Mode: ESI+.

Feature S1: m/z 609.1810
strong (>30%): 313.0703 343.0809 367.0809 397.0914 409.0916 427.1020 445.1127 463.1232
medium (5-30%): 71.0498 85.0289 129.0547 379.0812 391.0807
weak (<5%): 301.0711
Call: Composition C28H33O15+; not identified further. Likely class: Flavonoids. (p = 1.00). It comes off at 4.4 min.
Peak formulas, by exact mass: m/z 463.1232 C22H23O11+ | m/z 445.1127 C22H21O10+ | m/z 427.1020 C22H19O9+ | m/z 397.0914 C21H17O8+ | m/z 367.0809 C20H15O7+ | m/z 343.0809 C18H15O7+ | m/z 313.0703 C17H13O6+ | m/z 301.0711 C16H13O6+ | m/z 129.0547 C6H9O3+ | m/z 85.0289 C4H5O2+ | m/z 71.0498 C4H7O+

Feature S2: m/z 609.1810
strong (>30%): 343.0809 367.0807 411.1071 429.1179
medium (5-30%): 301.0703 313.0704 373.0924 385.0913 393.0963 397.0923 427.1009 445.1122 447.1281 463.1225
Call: Composition C28H33O15+; not identified further. Likely class: Flavonoids. (p = 1.00). It comes off at 4.5 min.
Peak formulas, by exact mass: m/z 463.1225 C22H23O11+ | m/z 447.1281 C22H23O10+ | m/z 445.1122 C22H21O10+ | m/z 429.1179 C22H21O9+ | m/z 427.1009 C22H19O9+ | m/z 411.1071 C22H19O8+ | m/z 397.0923 C21H17O8+ | m/z 385.0913 C20H17O8+ | m/z 373.0924 C19H17O8+ | m/z 367.0807 C20H15O7+ | m/z 343.0809 C18H15O7+ | m/z 313.0704 C17H13O6+ | m/z 301.0703 C16H13O6+

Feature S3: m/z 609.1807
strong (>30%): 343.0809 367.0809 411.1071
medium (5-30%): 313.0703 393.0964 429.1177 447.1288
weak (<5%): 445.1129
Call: C28H33O15+; most likely C28H32O15 as [M+H]+. No structure assigned. Likely class: Flavonoids. (p = 1.00). It comes off at 4.5 min.
Peak formulas, by exact mass: m/z 447.1288 C22H23O10+ | m/z 445.1129 C22H21O10+ | m/z 429.1177 C22H21O9+ | m/z 411.1071 C22H19O8+ | m/z 367.0809 C20H15O7+ | m/z 343.0809 C18H15O7+ | m/z 313.0703 C17H13O6+

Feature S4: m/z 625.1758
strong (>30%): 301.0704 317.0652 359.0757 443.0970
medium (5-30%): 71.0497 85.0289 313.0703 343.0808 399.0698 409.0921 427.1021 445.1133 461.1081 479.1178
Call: Composition C28H33O16+; not identified further. Likely class: Flavonoids. (p = 1.00). It comes off at 4.5 min.
Peak formulas, by exact mass: m/z 479.1178 C22H23O12+ | m/z 461.1081 C22H21O11+ | m/z 445.1133 C22H21O10+ | m/z 443.0970 C22H19O10+ | m/z 427.1021 C22H19O9+ | m/z 399.0698 C20H15O9+ | m/z 359.0757 C18H15O8+ | m/z 343.0808 C18H15O7+ | m/z 317.0652 C16H13O7+ | m/z 313.0703 C17H13O6+ | m/z 301.0704 C16H13O6+ | m/z 85.0289 C4H5O2+ | m/z 71.0497 C4H7O+

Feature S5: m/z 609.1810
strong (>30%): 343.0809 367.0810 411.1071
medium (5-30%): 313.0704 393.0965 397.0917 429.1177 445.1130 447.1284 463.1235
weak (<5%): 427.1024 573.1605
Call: C28H33O15+; most likely C28H32O15 as [M+H]+. No structure assigned. Likely class: Flavonoids. (p = 1.00). It comes off at 4.5 min.
Peak formulas, by exact mass: m/z 573.1605 C28H29O13+ (2 H2O lost) | m/z 463.1235 C22H23O11+ | m/z 447.1284 C22H23O10+ | m/z 445.1130 C22H21O10+ | m/z 429.1177 C22H21O9+ | m/z 427.1024 C22H19O9+ | m/z 411.1071 C22H19O8+ | m/z 397.0917 C21H17O8+ | m/z 367.0810 C20H15O7+ | m/z 343.0809 C18H15O7+ | m/z 313.0704 C17H13O6+

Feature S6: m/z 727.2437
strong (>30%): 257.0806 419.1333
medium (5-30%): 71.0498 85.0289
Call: C33H43O18+; most likely C33H42O18 as [M+H]+. No structure assigned. (p = 0.99). It comes off at 4.5 min.
Peak formulas, by exact mass: m/z 419.1333 C21H23O9+ | m/z 257.0806 C15H13O4+ | m/z 85.0289 C4H5O2+ | m/z 71.0498 C4H7O+

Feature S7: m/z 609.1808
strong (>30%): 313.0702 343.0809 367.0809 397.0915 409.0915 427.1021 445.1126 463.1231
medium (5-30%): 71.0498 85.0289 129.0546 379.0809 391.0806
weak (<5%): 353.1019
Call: Composition C28H33O15+; not identified further. Likely class: Flavonoids. (p = 1.00). It comes off at 4.4 min.
Peak formulas, by exact mass: m/z 463.1231 C22H23O11+ | m/z 445.1126 C22H21O10+ | m/z 427.1021 C22H19O9+ | m/z 397.0915 C21H17O8+ | m/z 367.0809 C20H15O7+ | m/z 353.1019 C20H17O6+ | m/z 343.0809 C18H15O7+ | m/z 313.0702 C17H13O6+ | m/z 129.0546 C6H9O3+ | m/z 85.0289 C4H5O2+ | m/z 71.0498 C4H7O+

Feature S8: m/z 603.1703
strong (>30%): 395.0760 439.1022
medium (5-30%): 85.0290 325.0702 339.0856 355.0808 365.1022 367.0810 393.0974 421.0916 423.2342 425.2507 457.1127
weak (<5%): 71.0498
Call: Composition C29H31O14+; not identified further. (p = 0.96). It comes off at 4.5 min.
Peak formulas, by exact mass: m/z 457.1127 C23H21O10+ | m/z 439.1022 C23H19O9+ | m/z 421.0916 C23H17O8+ | m/z 395.0760 C21H15O8+ | m/z 393.0974 C22H17O7+ | m/z 367.0810 C20H15O7+ | m/z 365.1022 C21H17O6+ | m/z 355.0808 C19H15O7+ | m/z 339.0856 C19H15O6+ | m/z 325.0702 C18H13O6+ | m/z 85.0290 C4H5O2+ | m/z 71.0498 C4H7O+

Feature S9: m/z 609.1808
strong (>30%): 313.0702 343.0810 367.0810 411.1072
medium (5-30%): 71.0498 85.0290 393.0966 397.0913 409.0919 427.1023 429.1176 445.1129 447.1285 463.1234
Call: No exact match. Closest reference: Neoeriocitrin, CC1OC(OC2C(Oc3cc(O)c4c(c3)OC(c3ccc(O)c(O)c3)CC4=O)OC(CO)C(O)C2O)C(O)C(O)C1O ([M+H-H2O]+ 579.1708), shifted by +30.0106 (+CH2O). Ion formula C28H33O15+. Treat the relationship as a lead only. It comes off at 4.5 min.
Peak formulas, by exact mass: m/z 463.1234 C22H23O11+ | m/z 447.1285 C22H23O10+ | m/z 445.1129 C22H21O10+ | m/z 429.1176 C22H21O9+ | m/z 427.1023 C22H19O9+ | m/z 411.1072 C22H19O8+ | m/z 397.0913 C21H17O8+ | m/z 367.0810 C20H15O7+ | m/z 343.0810 C18H15O7+ | m/z 313.0702 C17H13O6+ | m/z 85.0290 C4H5O2+ | m/z 71.0498 C4H7O+

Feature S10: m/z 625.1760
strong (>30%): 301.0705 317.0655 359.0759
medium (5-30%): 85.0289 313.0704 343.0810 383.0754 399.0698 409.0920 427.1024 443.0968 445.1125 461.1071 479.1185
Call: Composition C28H33O16+; not identified further. (p = 1.00). It comes off at 4.6 min.
Peak formulas, by exact mass: m/z 479.1185 C22H23O12+ | m/z 461.1071 C22H21O11+ | m/z 445.1125 C22H21O10+ | m/z 443.0968 C22H19O10+ | m/z 427.1024 C22H19O9+ | m/z 399.0698 C20H15O9+ | m/z 383.0754 C20H15O8+ | m/z 359.0759 C18H15O8+ | m/z 343.0810 C18H15O7+ | m/z 317.0655 C16H13O7+ | m/z 313.0704 C17H13O6+ | m/z 301.0705 C16H13O6+ | m/z 85.0289 C4H5O2+

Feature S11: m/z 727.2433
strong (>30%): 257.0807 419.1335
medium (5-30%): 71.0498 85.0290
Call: C33H43O18+; most likely C33H42O18 as [M+H]+. No structure assigned. (p = 0.99). It comes off at 4.5 min.
Peak formulas, by exact mass: m/z 419.1335 C21H23O9+ | m/z 257.0807 C15H13O4+ | m/z 85.0290 C4H5O2+ | m/z 71.0498 C4H7O+

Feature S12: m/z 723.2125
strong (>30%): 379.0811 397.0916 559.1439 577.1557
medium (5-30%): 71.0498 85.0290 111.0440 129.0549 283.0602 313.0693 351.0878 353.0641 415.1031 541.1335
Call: C33H39O18+; most likely C33H38O18 as [M+H]+. No structure assigned. Likely class: Flavonoids. (p = 0.90). It comes off at 4.4 min.
Peak formulas, by exact mass: m/z 577.1557 C27H29O14+ | m/z 559.1439 C27H27O13+ | m/z 541.1335 C27H25O12+ | m/z 415.1031 C21H19O9+ | m/z 397.0916 C21H17O8+ | m/z 379.0811 C21H15O7+ | m/z 353.0641 C19H13O7+ | m/z 351.0878 C20H15O6+ | m/z 283.0602 C16H11O5+ | m/z 129.0549 C6H9O3+ | m/z 111.0440 C6H7O2+ | m/z 85.0290 C4H5O2+ | m/z 71.0498 C4H7O+

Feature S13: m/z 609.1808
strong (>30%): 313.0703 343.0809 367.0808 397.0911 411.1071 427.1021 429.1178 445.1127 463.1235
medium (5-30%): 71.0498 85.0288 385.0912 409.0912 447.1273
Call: Composition C28H33O15+; not identified further. Likely class: Flavonoids. (p = 1.00). It comes off at 4.4 min.
Peak formulas, by exact mass: m/z 463.1235 C22H23O11+ | m/z 447.1273 C22H23O10+ | m/z 445.1127 C22H21O10+ | m/z 429.1178 C22H21O9+ | m/z 427.1021 C22H19O9+ | m/z 411.1071 C22H19O8+ | m/z 397.0911 C21H17O8+ | m/z 385.0912 C20H17O8+ | m/z 367.0808 C20H15O7+ | m/z 343.0809 C18H15O7+ | m/z 313.0703 C17H13O6+ | m/z 85.0288 C4H5O2+ | m/z 71.0498 C4H7O+

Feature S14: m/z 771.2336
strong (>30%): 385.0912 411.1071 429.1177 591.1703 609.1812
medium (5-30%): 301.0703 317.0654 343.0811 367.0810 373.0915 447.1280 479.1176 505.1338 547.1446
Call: C34H43O20+; most likely C34H42O20 as [M+H]+. No structure assigned. (p = 0.98). It comes off at 4.4 min.
Peak formulas, by exact mass: m/z 609.1812 C28H33O15+ | m/z 591.1703 C28H31O14+ | m/z 547.1446 C26H27O13+ | m/z 505.1338 C24H25O12+ | m/z 479.1176 C22H23O12+ | m/z 447.1280 C22H23O10+ | m/z 429.1177 C22H21O9+ | m/z 411.1071 C22H19O8+ | m/z 385.0912 C20H17O8+ | m/z 373.0915 C19H17O8+ | m/z 367.0810 C20H15O7+ | m/z 343.0811 C18H15O7+ | m/z 317.0654 C16H13O7+ | m/z 301.0703 C16H13O6+

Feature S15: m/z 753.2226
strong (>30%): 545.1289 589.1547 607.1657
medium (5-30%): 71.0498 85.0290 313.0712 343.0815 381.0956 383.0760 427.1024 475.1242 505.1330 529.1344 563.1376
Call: C34H41O19+; most likely C34H40O19 as [M+H]+. No structure assigned. Likely class: Flavonoids. (p = 0.97). It comes off at 4.5 min.
Peak formulas, by exact mass: m/z 607.1657 C28H31O15+ | m/z 589.1547 C28H29O14+ | m/z 563.1376 C26H27O14+ | m/z 545.1289 C26H25O13+ | m/z 529.1344 C26H25O12+ | m/z 505.1330 C24H25O12+ | m/z 475.1242 C23H23O11+ | m/z 427.1024 C22H19O9+ | m/z 383.0760 C20H15O8+ | m/z 381.0956 C21H17O7+ | m/z 343.0815 C18H15O7+ | m/z 313.0712 C17H13O6+ | m/z 85.0290 C4H5O2+ | m/z 71.0498 C4H7O+

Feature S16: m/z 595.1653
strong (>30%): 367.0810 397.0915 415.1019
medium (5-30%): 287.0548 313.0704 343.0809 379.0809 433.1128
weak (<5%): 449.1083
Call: [M+H]+ of C27H30O15. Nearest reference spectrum Saponarin, O=c1cc(-c2ccc(O)cc2)oc2cc(OC3OC(CO)C(O)C(O)C3O)c(C3OC(CO)C(O)C(O)C3O)c(O)c12; the fit is partial, so an isomer is as likely. The spectrum does not separate it from Vitexin 2''-O-beta-D-glucoside (O=c1cc(-c2ccc(O)cc2)oc2c(C3OC(CO)C(O)C(O)C3OC3OC(CO)C(O)C(O)C3O)c(O)cc(O)c12). (Phenylpropanoids and polyketides > Flavonoids). It comes off at 4.4 min.
Peak formulas, by exact mass: m/z 433.1128 C21H21O10+ | m/z 415.1019 C21H19O9+ | m/z 397.0915 C21H17O8+ | m/z 367.0810 C20H15O7+ | m/z 313.0704 C17H13O6+

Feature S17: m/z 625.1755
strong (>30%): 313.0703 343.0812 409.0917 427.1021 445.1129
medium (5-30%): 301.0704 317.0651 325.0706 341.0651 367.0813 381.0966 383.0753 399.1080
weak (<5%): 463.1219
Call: Composition C28H33O16+; not identified further. Likely class: Flavonoids. (p = 1.00). It comes off at 4.5 min.
Peak formulas, by exact mass: m/z 463.1219 C22H23O11+ | m/z 445.1129 C22H21O10+ | m/z 427.1021 C22H19O9+ | m/z 399.1080 C21H19O8+ | m/z 383.0753 C20H15O8+ | m/z 381.0966 C21H17O7+ | m/z 367.0813 C20H15O7+ | m/z 343.0812 C18H15O7+ | m/z 341.0651 C18H13O7+ | m/z 325.0706 C18H13O6+ | m/z 317.0651 C16H13O7+ | m/z 313.0703 C17H13O6+ | m/z 301.0704 C16H13O6+

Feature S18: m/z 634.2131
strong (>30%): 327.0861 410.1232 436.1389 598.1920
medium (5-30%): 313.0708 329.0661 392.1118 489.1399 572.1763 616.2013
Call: Ion formula probably C30H36NO14+. (p = 0.64). It comes off at 4.5 min.
Peak formulas, by exact mass: m/z 616.2013 C30H34NO13+ (H2O lost) | m/z 598.1920 C30H32NO12+ (2 H2O lost) | m/z 572.1763 C28H30NO12+ (C2H6O2 lost) | m/z 489.1399 C24H25O11+ | m/z 436.1389 C24H22NO7+ | m/z 410.1232 C22H20NO7+ | m/z 392.1118 C22H18NO6+ | m/z 329.0661 C17H13O7+ | m/z 327.0861 C18H15O6+ | m/z 313.0708 C17H13O6+

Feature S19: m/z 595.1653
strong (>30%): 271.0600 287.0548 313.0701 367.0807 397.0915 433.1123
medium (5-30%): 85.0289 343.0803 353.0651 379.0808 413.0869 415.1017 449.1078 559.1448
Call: Composition C27H31O15+; not identified further. (p = 1.00). It comes off at 4.4 min.
Peak formulas, by exact mass: m/z 559.1448 C27H27O13+ (2 H2O lost) | m/z 449.1078 C21H21O11+ | m/z 433.1123 C21H21O10+ | m/z 415.1017 C21H19O9+ | m/z 413.0869 C21H17O9+ | m/z 397.0915 C21H17O8+ | m/z 367.0807 C20H15O7+ | m/z 353.0651 C19H13O7+ | m/z 343.0803 C18H15O7+ | m/z 313.0701 C17H13O6+ | m/z 287.0548 C15H11O6+ | m/z 271.0600 C15H11O5+ | m/z 85.0289 C4H5O2+

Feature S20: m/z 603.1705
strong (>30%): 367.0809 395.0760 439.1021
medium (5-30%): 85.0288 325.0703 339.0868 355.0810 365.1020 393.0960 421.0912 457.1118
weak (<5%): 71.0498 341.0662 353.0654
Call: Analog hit: Cassiaoccidentalin A | CC1OC(c2c(O)cc3oc(-c4ccc(O)cc4)cc(=O)c3c2O)C(OC2OC(C)C(O)C(O)C2O)C(=O)C1O | [M+H]+ | delta +42.0106 | +C2H2O. Formula C29H30O14, [M+H]+. The scaffold is a hypothesis. It comes off at 4.4 min.
Peak formulas, by exact mass: m/z 457.1118 C23H21O10+ | m/z 439.1021 C23H19O9+ | m/z 421.0912 C23H17O8+ | m/z 395.0760 C21H15O8+ | m/z 393.0960 C22H17O7+ | m/z 367.0809 C20H15O7+ | m/z 365.1020 C21H17O6+ | m/z 355.0810 C19H15O7+ | m/z 353.0654 C19H13O7+ | m/z 341.0662 C18H13O7+ | m/z 339.0868 C19H15O6+ | m/z 325.0703 C18H13O6+ | m/z 85.0288 C4H5O2+

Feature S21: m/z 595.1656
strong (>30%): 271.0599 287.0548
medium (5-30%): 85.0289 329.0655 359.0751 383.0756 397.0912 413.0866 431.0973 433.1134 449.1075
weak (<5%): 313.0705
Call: Composition C27H31O15+; not identified further. Likely class: Flavonoids. (p = 1.00). It comes off at 4.5 min.
Peak formulas, by exact mass: m/z 449.1075 C21H21O11+ | m/z 433.1134 C21H21O10+ | m/z 431.0973 C21H19O10+ | m/z 413.0866 C21H17O9+ | m/z 397.0912 C21H17O8+ | m/z 383.0756 C20H15O8+ | m/z 359.0751 C18H15O8+ | m/z 329.0655 C17H13O7+ | m/z 313.0705 C17H13O6+ | m/z 287.0548 C15H11O6+ | m/z 271.0599 C15H11O5+ | m/z 85.0289 C4H5O2+

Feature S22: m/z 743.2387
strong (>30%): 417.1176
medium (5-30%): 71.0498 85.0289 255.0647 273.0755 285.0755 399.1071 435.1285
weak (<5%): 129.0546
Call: C33H43O19+; most likely C33H42O19 as [M+H]+. No structure assigned. (p = 0.91). It comes off at 4.6 min.
Peak formulas, by exact mass: m/z 435.1285 C21H23O10+ | m/z 417.1176 C21H21O9+ | m/z 399.1071 C21H19O8+ | m/z 285.0755 C16H13O5+ | m/z 273.0755 C15H13O5+ | m/z 255.0647 C15H11O4+ | m/z 129.0546 C6H9O3+ | m/z 85.0289 C4H5O2+ | m/z 71.0498 C4H7O+

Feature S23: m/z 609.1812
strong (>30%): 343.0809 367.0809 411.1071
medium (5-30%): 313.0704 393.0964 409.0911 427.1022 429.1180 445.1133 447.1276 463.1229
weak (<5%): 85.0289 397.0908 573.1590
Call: C28H33O15+; most likely C28H32O15 as [M+H]+. No structure assigned. Likely class: Flavonoids. (p = 1.00). It comes off at 4.5 min.
Peak formulas, by exact mass: m/z 573.1590 C28H29O13+ (2 H2O lost) | m/z 463.1229 C22H23O11+ | m/z 447.1276 C22H23O10+ | m/z 445.1133 C22H21O10+ | m/z 429.1180 C22H21O9+ | m/z 427.1022 C22H19O9+ | m/z 411.1071 C22H19O8+ | m/z 397.0908 C21H17O8+ | m/z 367.0809 C20H15O7+ | m/z 343.0809 C18H15O7+ | m/z 313.0704 C17H13O6+ | m/z 85.0289 C4H5O2+

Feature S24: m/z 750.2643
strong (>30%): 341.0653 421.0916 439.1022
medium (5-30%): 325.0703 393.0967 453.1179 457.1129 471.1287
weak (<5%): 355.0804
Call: No confident match or formula. It comes off at 4.5 min.

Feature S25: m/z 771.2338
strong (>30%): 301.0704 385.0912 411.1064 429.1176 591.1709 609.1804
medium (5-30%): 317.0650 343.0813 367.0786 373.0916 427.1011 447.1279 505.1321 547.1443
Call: C34H43O20+; most likely C34H42O20 as [M+H]+. No structure assigned. (p = 0.98). It comes off at 4.4 min.
Peak formulas, by exact mass: m/z 609.1804 C28H33O15+ | m/z 591.1709 C28H31O14+ | m/z 547.1443 C26H27O13+ | m/z 505.1321 C24H25O12+ | m/z 447.1279 C22H23O10+ | m/z 429.1176 C22H21O9+ | m/z 427.1011 C22H19O9+ | m/z 411.1064 C22H19O8+ | m/z 385.0912 C20H17O8+ | m/z 373.0916 C19H17O8+ | m/z 343.0813 C18H15O7+ | m/z 317.0650 C16H13O7+ | m/z 301.0704 C16H13O6+

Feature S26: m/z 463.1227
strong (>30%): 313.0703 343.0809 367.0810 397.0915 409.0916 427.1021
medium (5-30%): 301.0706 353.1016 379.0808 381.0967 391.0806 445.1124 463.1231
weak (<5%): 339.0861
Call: Composition C22H23O11+; not identified further. Likely class: Flavonoids. Possibly formed in the source. (p = 1.00). It comes off at 4.4 min.
Peak formulas, by exact mass: m/z 463.1231 C22H23O11+ (precursor) | m/z 445.1124 C22H21O10+ (H2O lost) | m/z 427.1021 C22H19O9+ (2 H2O lost) | m/z 409.0916 C22H17O8+ (3 H2O lost) | m/z 397.0915 C21H17O8+ (CH6O3 lost) | m/z 391.0806 C22H15O7+ (H8O4 lost) | m/z 381.0967 C21H17O7+ (CH6O4 lost) | m/z 379.0808 C21H15O7+ (CH8O4 lost) | m/z 367.0810 C20H15O7+ (C2H8O4 lost) | m/z 353.1016 C20H17O6+ | m/z 343.0809 C18H15O7+ | m/z 339.0861 C19H15O6+ | m/z 313.0703 C17H13O6+ | m/z 301.0706 C16H13O6+

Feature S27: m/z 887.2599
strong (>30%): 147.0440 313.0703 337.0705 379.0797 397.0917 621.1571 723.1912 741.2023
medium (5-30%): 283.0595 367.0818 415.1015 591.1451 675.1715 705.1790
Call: C42H47O21+; most likely C42H46O21 as [M+H]+. No structure assigned. Likely class: Flavonoids. (p = 0.99). It comes off at 4.6 min.
Peak formulas, by exact mass: m/z 741.2023 C36H37O17+ | m/z 723.1912 C36H35O16+ | m/z 705.1790 C36H33O15+ | m/z 675.1715 C35H31O14+ | m/z 415.1015 C21H19O9+ | m/z 397.0917 C21H17O8+ | m/z 379.0797 C21H15O7+ | m/z 367.0818 C20H15O7+ | m/z 337.0705 C19H13O6+ | m/z 313.0703 C17H13O6+ | m/z 283.0595 C16H11O5+ | m/z 147.0440 C9H7O2+

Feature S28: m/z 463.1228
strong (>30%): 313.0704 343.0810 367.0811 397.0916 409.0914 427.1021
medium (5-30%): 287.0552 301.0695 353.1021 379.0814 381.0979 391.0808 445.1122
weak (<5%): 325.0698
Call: Composition C22H23O11+; not identified further. Likely class: Flavonoids. Possibly formed in the source. (p = 1.00). It comes off at 4.4 min.
Peak formulas, by exact mass: m/z 445.1122 C22H21O10+ (H2O lost) | m/z 427.1021 C22H19O9+ (2 H2O lost) | m/z 409.0914 C22H17O8+ (3 H2O lost) | m/z 397.0916 C21H17O8+ (CH6O3 lost) | m/z 391.0808 C22H15O7+ (H8O4 lost) | m/z 381.0979 C21H17O7+ (CH6O4 lost) | m/z 379.0814 C21H15O7+ (CH8O4 lost) | m/z 367.0811 C20H15O7+ (C2H8O4 lost) | m/z 353.1021 C20H17O6+ | m/z 343.0810 C18H15O7+ | m/z 325.0698 C18H13O6+ | m/z 313.0704 C17H13O6+ | m/z 301.0695 C16H13O6+ | m/z 287.0552 C15H11O6+

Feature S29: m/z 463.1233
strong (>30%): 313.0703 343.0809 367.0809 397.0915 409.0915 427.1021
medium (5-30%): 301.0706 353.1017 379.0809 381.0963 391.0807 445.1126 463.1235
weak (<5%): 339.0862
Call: Composition C22H23O11+; not identified further. Likely class: Flavonoids. (p = 1.00). It comes off at 4.6 min.
Peak formulas, by exact mass: m/z 463.1235 C22H23O11+ (precursor) | m/z 445.1126 C22H21O10+ (H2O lost) | m/z 427.1021 C22H19O9+ (2 H2O lost) | m/z 409.0915 C22H17O8+ (3 H2O lost) | m/z 397.0915 C21H17O8+ (CH6O3 lost) | m/z 391.0807 C22H15O7+ (H8O4 lost) | m/z 381.0963 C21H17O7+ (CH6O4 lost) | m/z 379.0809 C21H15O7+ (CH8O4 lost) | m/z 367.0809 C20H15O7+ (C2H8O4 lost) | m/z 353.1017 C20H17O6+ | m/z 343.0809 C18H15O7+ | m/z 339.0862 C19H15O6+ | m/z 313.0703 C17H13O6+ | m/z 301.0706 C16H13O6+

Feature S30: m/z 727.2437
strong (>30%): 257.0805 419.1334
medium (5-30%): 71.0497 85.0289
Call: C33H43O18+; most likely C33H42O18 as [M+H]+. No structure assigned. (p = 0.99). It comes off at 4.5 min.
Peak formulas, by exact mass: m/z 419.1334 C21H23O9+ | m/z 257.0805 C15H13O4+ | m/z 85.0289 C4H5O2+ | m/z 71.0497 C4H7O+

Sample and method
Source: Senna hebecarpa
Instrument: Orbitrap Fusion
Run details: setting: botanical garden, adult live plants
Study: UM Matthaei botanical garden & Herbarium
